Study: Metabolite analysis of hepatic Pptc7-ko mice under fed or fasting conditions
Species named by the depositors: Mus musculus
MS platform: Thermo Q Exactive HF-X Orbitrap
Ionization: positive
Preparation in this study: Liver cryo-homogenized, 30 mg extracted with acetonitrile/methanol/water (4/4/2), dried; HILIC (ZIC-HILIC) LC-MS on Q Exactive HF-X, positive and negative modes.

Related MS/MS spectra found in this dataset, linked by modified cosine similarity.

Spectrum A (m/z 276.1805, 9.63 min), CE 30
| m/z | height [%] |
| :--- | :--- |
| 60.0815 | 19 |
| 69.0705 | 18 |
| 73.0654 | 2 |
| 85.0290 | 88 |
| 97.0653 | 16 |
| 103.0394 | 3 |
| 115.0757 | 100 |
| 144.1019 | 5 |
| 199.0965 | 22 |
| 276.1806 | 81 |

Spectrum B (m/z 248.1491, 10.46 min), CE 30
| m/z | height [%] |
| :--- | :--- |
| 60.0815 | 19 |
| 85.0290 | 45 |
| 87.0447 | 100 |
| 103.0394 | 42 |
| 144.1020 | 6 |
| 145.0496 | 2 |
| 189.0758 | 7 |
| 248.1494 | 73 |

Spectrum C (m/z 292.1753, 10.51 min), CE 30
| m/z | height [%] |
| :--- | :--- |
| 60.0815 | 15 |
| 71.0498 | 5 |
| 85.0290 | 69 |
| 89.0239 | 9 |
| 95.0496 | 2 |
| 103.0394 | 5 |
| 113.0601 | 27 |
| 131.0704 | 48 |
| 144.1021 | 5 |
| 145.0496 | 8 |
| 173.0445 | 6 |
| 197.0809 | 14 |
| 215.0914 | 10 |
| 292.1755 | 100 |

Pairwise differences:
C vs A: delta m/z 15.9948, +O
A vs B: delta m/z 28.0314, +C2H4

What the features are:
A: [M+H]+ of CAR 6:0;O, C13H25NO5 (rule-based lipid annotation).
C: Level 3: CAR 6:0;O2 | C13H25NO6 | [M+H]+. Only the carbons, unsaturation and extra oxygens of the chain are known.
B: CAR 4:0;O, C11H21NO5, [M+H]+; acylcarnitine by its class-specific fragments.
